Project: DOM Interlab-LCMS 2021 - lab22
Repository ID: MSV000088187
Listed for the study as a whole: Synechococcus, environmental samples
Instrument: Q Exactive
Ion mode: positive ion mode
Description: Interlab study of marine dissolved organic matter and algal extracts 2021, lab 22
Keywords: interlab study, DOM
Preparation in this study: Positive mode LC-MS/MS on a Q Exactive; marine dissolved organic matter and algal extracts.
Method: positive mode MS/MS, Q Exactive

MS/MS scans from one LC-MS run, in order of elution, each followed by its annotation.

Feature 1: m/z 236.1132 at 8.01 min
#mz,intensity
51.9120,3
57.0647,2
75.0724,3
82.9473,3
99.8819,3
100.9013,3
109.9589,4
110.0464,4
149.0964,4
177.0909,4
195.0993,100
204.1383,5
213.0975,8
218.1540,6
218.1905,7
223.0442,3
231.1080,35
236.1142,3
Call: Not annotated.

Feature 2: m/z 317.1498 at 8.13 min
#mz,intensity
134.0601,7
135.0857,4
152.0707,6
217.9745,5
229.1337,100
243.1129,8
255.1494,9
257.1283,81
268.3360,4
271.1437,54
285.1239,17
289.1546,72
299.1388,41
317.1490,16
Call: Likely formula C17H20N2O4 ([M+H]+, ion C17H21N2O4+). (p = 0.85).
Annotated peaks: 317.1490 precursor; 299.1388 C17H19N2O3+ loss of H2O; 289.1546 C16H21N2O3+ loss of CO; 285.1239 C16H17N2O3+ loss of CH4O; 271.1437 C16H19N2O2+ loss of CH2O2; 257.1283 C15H17N2O2+ loss of C2H4O2; 255.1494 C16H19N2O+ loss of CH2O3; 243.1129 C14H15N2O2+ loss of C3H6O2; 229.1337 C14H17N2O+ loss of C3H4O3; 152.0707 C8H10NO2+; 134.0601 C8H8NO+
Possible structures for C17H20N2O4 [M+H]+ (probability): CCC1=C(C)C(=O)NC1=Cc1[nH]c(C=O)c(CCC(=O)O)c1C (in silico) 11%; CCC1=C(C)C(=Cc2[nH]c(C=O)c(CCC(=O)O)c2C)NC1=O (in silico) 5%; something else 84%

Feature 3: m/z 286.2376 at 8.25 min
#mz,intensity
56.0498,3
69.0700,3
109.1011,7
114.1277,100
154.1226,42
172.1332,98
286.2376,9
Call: Likely formula C16H31NO3 ([M+H]+, ion C16H32NO3+). (p = 0.72).
Annotated peaks: 286.2376 precursor; 172.1332 C9H18NO2+; 154.1226 C9H16NO+; 114.1277 C7H16N+; 109.1011 C8H13+

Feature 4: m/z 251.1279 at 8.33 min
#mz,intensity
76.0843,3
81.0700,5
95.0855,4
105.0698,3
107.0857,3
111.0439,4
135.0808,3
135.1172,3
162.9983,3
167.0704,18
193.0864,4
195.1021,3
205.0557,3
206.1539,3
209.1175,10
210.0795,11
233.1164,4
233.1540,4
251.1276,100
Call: Ion formula C14H19O4+; adduct and structure open. (p = 0.97).
Annotated peaks: 251.1276 precursor; 233.1164 C14H17O3+ loss of H2O; 209.1175 C12H17O3+ loss of C2H2O; 195.1021 C11H15O3+ loss of C3H4O; 193.0864 C11H13O3+ loss of C3H6O; 167.0704 C9H11O3+ loss of C5H8O; 135.1172 C10H15+; 135.0808 C9H11O+; 111.0439 C6H7O2+; 107.0857 C8H11+; 105.0698 C8H9+; 95.0855 C7H11+; 81.0700 C6H9+

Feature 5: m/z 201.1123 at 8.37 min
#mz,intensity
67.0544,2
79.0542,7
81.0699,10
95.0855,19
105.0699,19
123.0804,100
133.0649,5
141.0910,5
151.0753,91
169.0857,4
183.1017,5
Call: Ion formula C10H17O4+; adduct and structure open. (p = 1.00).
Annotated peaks: 183.1017 C10H15O3+ loss of H2O; 169.0857 C9H13O3+ loss of CH4O; 151.0753 C9H11O2+ loss of CH6O2; 141.0910 C8H13O2+ loss of C2H4O2; 133.0649 C9H9O+ loss of CH8O3; 123.0804 C8H11O+ loss of C2H6O3; 105.0699 C8H9+ loss of C2H8O4; 95.0855 C7H11+; 81.0699 C6H9+; 79.0542 C6H7+

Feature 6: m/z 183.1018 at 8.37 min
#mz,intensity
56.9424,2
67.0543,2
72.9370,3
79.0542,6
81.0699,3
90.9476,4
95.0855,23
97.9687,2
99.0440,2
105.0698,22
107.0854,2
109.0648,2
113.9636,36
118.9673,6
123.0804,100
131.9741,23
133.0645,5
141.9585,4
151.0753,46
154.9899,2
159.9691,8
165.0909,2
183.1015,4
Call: Ion formula C10H15O3+; adduct and structure open. (p = 1.00).
Annotated peaks: 183.1015 precursor; 151.0753 C9H11O2+ loss of CH4O; 133.0645 C9H9O+ loss of CH6O2; 123.0804 C8H11O+ loss of C2H4O2; 105.0698 C8H9+ loss of C2H6O3; 95.0855 C7H11+ loss of C3H4O3; 79.0542 C6H7+

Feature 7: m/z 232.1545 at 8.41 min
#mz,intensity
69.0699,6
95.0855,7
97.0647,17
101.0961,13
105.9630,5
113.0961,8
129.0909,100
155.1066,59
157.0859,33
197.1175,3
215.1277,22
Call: Ion formula C11H22NO4+; adduct and structure open. (p = 1.00).
Annotated peaks: 215.1277 C11H19O4+ loss of NH3; 157.0859 C8H13O3+ loss of C3H9NO; 155.1066 C9H15O2+ loss of C2H7NO2; 129.0909 C7H13O2+; 113.0961 C7H13O+; 101.0961 C6H13O+; 97.0647 C6H9O+; 95.0855 C7H11+; 69.0699 C5H9+

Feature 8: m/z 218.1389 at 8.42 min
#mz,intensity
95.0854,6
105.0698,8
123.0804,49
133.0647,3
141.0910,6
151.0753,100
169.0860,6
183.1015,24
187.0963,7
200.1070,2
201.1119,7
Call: Ion formula C10H20NO4+; adduct and structure open. (p = 1.00).
Annotated peaks: 201.1119 C10H17O4+ loss of NH3; 187.0963 C9H15O4+ loss of CH5N; 183.1015 C10H15O3+ loss of H2O + NH3; 169.0860 C9H13O3+ loss of CH7NO; 151.0753 C9H11O2+ loss of CH9NO2; 141.0910 C8H13O2+ loss of C2H7NO2; 123.0804 C8H11O+ loss of C2H9NO3; 105.0698 C8H9+; 95.0854 C7H11+

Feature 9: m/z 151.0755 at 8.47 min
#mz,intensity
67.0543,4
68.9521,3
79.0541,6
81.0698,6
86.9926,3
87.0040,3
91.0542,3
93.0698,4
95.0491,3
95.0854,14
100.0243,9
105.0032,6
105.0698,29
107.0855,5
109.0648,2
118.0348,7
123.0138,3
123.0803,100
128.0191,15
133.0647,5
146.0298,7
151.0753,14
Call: Ion formula C9H11O2+; adduct and structure open. (p = 0.96).
Annotated peaks: 151.0753 precursor; 133.0647 C9H9O+ loss of H2O; 123.0803 C8H11O+ loss of CO; 107.0855 C8H11+ loss of CO2; 105.0698 C8H9+ loss of CH2O2; 95.0854 C7H11+ loss of C2O2; 81.0698 C6H9+ loss of C3H2O2; 79.0541 C6H7+ loss of C3H4O2; 67.0543 C5H7+ loss of C4H4O2

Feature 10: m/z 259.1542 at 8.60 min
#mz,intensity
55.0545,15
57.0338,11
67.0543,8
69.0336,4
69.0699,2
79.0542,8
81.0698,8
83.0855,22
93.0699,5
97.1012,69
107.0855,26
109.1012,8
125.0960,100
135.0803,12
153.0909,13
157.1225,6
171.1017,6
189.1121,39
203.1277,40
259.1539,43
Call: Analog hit: Diethyl 2-methyl-3-oxosuccinate | CCOC(=O)C(=O)C(C)C(=O)OCC | [M+H]+ | delta +56.0626 | +C4H8. So [M+H]+ of C13H22O5. The scaffold is a hypothesis.
Annotated peaks: 259.1539 precursor; 203.1277 C10H19O4+ loss of C3H4O; 157.1225 C9H17O2+; 153.0909 C9H13O2+; 135.0803 C9H11O+; 125.0960 C8H13O+; 107.0855 C8H11+; 97.1012 C7H13+; 93.0699 C7H9+; 83.0855 C6H11+; 81.0698 C6H9+; 79.0542 C6H7+; 69.0699 C5H9+; 69.0336 C4H5O+; 67.0543 C5H7+; 57.0338 C3H5O+; 55.0545 C4H7+

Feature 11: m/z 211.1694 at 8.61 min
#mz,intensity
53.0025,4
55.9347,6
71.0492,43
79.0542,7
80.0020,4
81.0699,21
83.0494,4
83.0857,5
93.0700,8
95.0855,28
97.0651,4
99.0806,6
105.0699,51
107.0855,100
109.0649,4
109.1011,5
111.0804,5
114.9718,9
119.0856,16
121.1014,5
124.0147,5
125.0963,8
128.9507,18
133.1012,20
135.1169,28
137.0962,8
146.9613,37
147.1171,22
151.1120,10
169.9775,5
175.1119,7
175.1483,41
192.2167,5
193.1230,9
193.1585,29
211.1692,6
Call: Ion formula C13H23O2+; adduct and structure open. (p = 1.00).
Annotated peaks: 211.1692 precursor; 193.1585 C13H21O+ loss of H2O; 175.1483 C13H19+ loss of 2 H2O; 151.1120 C10H15O+ loss of C3H8O; 147.1171 C11H15+ loss of C2H8O2; 137.0962 C9H13O+ loss of C4H10O; 135.1169 C10H15+ loss of C3H8O2; 133.1012 C10H13+ loss of C3H10O2; 125.0963 C8H13O+ loss of C5H10O; 121.1014 C9H13+ loss of C4H10O2; 111.0804 C7H11O+; 109.1011 C8H13+; 109.0649 C7H9O+; 107.0855 C8H11+; 105.0699 C8H9+; 99.0806 C6H11O+; 97.0651 C6H9O+; 95.0855 C7H11+; 93.0700 C7H9+; 83.0857 C6H11+; 81.0699 C6H9+; 79.0542 C6H7+; 71.0492 C4H7O+

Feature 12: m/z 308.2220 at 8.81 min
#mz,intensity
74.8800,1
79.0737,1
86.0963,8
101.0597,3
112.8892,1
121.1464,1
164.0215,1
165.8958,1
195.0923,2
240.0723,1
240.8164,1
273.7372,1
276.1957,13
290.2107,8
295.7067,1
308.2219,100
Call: Ion formula C18H30NO3+; adduct and structure open. (p = 0.99).
Annotated peaks: 308.2219 precursor; 290.2107 C18H28NO2+ loss of H2O; 276.1957 C17H26NO2+ loss of CH4O; 101.0597 C5H9O2+; 86.0963 C5H12N+

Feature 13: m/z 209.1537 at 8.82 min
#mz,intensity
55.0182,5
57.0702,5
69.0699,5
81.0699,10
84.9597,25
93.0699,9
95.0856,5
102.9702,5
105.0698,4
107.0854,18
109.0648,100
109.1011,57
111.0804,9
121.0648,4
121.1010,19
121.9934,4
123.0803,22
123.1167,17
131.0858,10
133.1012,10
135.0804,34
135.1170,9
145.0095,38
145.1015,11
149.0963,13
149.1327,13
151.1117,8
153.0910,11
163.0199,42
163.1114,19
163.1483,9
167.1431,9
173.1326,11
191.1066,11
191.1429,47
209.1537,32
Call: Ion formula C13H21O2+; adduct and structure open. (p = 1.00).
Annotated peaks: 209.1537 precursor; 191.1429 C13H19O+ loss of H2O; 173.1326 C13H17+ loss of 2 H2O; 167.1431 C11H19O+ loss of C2H2O; 163.1483 C12H19+ loss of CH2O2; 163.1114 C11H15O+ loss of C2H6O; 153.0910 C9H13O2+ loss of C4H8; 151.1117 C10H15O+ loss of C3H6O; 149.1327 C11H17+ loss of C2H4O2; 149.0963 C10H13O+ loss of C3H8O; 145.1015 C11H13+ loss of C2H8O2; 135.1170 C10H15+ loss of C3H6O2; 135.0804 C9H11O+ loss of C4H10O; 133.1012 C10H13+ loss of C3H8O2; 131.0858 C10H11+ loss of C3H10O2; 123.1167 C9H15+ loss of C4H6O2; 123.0803 C8H11O+ loss of C5H10O; 121.1010 C9H13+ loss of C4H8O2; 121.0648 C8H9O+ loss of C5H12O; 111.0804 C7H11O+ loss of C6H10O; 109.1011 C8H13+; 109.0648 C7H9O+; 107.0854 C8H11+; 105.0698 C8H9+; 95.0856 C7H11+; 93.0699 C7H9+; 81.0699 C6H9+; 69.0699 C5H9+; 57.0702 C4H9+; 55.0182 C3H3O+

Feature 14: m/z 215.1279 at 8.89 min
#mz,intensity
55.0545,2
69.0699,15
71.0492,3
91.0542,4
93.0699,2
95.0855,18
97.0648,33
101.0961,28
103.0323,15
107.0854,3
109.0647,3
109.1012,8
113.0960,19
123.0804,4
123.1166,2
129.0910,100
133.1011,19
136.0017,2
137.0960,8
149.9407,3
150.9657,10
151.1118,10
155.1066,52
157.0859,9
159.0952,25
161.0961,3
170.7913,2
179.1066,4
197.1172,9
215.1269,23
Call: Ion formula C11H19O4+; adduct and structure open. (p = 0.99).
Annotated peaks: 215.1269 precursor; 197.1172 C11H17O3+ loss of H2O; 179.1066 C11H15O2+ loss of 2 H2O; 157.0859 C8H13O3+ loss of C3H6O; 155.1066 C9H15O2+ loss of C2H4O2; 151.1118 C10H15O+ loss of CH2O2 + H2O; 137.0960 C9H13O+ loss of C2H6O3; 133.1011 C10H13+ loss of CH6O4; 129.0910 C7H13O2+ loss of C4H6O2; 123.0804 C8H11O+ loss of C3H8O3; 113.0960 C7H13O+; 109.1012 C8H13+; 101.0961 C6H13O+; 97.0648 C6H9O+; 95.0855 C7H11+; 69.0699 C5H9+

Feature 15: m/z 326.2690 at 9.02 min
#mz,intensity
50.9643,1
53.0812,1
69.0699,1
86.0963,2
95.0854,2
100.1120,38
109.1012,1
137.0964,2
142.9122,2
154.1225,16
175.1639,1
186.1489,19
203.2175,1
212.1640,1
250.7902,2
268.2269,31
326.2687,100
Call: Ion formula C19H36NO3+; adduct and structure open. (p = 0.99).
Annotated peaks: 326.2687 precursor; 268.2269 C16H30NO2+ loss of C3H6O; 186.1489 C10H20NO2+; 154.1225 C9H16NO+; 137.0964 C9H13O+; 100.1120 C6H14N+; 95.0854 C7H11+; 86.0963 C5H12N+

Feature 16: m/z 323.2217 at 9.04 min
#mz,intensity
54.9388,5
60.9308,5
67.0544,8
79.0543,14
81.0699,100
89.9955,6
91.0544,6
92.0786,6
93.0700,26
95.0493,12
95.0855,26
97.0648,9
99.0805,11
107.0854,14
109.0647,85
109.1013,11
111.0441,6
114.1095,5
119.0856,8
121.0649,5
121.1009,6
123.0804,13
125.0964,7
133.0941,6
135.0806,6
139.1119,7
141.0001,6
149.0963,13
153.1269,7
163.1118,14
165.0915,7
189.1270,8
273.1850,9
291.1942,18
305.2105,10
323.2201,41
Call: Ion formula C19H31O4+; adduct and structure open. (p = 1.00).
Annotated peaks: 323.2201 precursor; 305.2105 C19H29O3+ loss of H2O; 273.1850 C18H25O2+ loss of CH6O2; 189.1270 C13H17O+; 165.0915 C10H13O2+; 163.1118 C11H15O+; 153.1269 C10H17O+; 149.0963 C10H13O+; 139.1119 C9H15O+; 135.0806 C9H11O+; 125.0964 C8H13O+; 123.0804 C8H11O+; 121.1009 C9H13+; 121.0649 C8H9O+; 119.0856 C9H11+; 111.0441 C6H7O2+; 109.1013 C8H13+; 109.0647 C7H9O+; 107.0854 C8H11+; 99.0805 C6H11O+; 97.0648 C6H9O+; 95.0855 C7H11+; 95.0493 C6H7O+; 93.0700 C7H9+; 91.0544 C7H7+; 81.0699 C6H9+; 79.0543 C6H7+; 67.0544 C5H7+

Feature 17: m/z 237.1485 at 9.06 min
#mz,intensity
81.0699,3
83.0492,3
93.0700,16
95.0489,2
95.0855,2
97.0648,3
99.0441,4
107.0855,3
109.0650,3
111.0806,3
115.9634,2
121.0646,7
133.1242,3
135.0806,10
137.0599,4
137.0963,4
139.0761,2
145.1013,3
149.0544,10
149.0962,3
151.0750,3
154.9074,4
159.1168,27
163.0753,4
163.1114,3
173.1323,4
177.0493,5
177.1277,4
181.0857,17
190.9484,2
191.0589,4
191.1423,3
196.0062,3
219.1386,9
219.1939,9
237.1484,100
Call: Ion formula C14H21O3+; adduct and structure open. (p = 1.00).
Annotated peaks: 237.1484 precursor; 219.1386 C14H19O2+ loss of H2O; 191.1423 C13H19O+ loss of CH2O2; 181.0857 C10H13O3+ loss of C4H8; 177.1277 C12H17O+ loss of C2H4O2; 173.1323 C13H17+ loss of CH2O2 + H2O; 163.1114 C11H15O+ loss of C3H6O2; 163.0753 C10H11O2+ loss of C4H10O; 159.1168 C12H15+ loss of C2H6O3; 151.0750 C9H11O2+ loss of C5H10O; 149.0962 C10H13O+ loss of C4H8O2; 145.1013 C11H13+ loss of C3H8O3; 139.0761 C8H11O2+ loss of C6H10O; 137.0963 C9H13O+; 137.0599 C8H9O2+; 135.0806 C9H11O+; 121.0646 C8H9O+; 111.0806 C7H11O+; 109.0650 C7H9O+; 107.0855 C8H11+; 99.0441 C5H7O2+; 97.0648 C6H9O+; 95.0855 C7H11+; 95.0489 C6H7O+; 93.0700 C7H9+; 83.0492 C5H7O+; 81.0699 C6H9+

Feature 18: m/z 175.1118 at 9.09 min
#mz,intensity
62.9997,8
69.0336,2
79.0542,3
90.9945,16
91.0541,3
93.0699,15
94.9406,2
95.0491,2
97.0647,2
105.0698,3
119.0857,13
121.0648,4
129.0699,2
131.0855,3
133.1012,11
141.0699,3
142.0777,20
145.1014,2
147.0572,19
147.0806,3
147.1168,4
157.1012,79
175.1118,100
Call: Ion formula C12H15O+; adduct and structure open. (p = 0.99).
Annotated peaks: 175.1118 precursor; 157.1012 C12H13+ loss of H2O; 147.1168 C11H15+ loss of CO; 142.0777 C11H10+•; 133.1012 C10H13+ loss of C2H2O; 121.0648 C8H9O+ loss of C4H6; 119.0857 C9H11+ loss of C3H4O; 105.0698 C8H9+ loss of C4H6O; 93.0699 C7H9+ loss of C5H6O
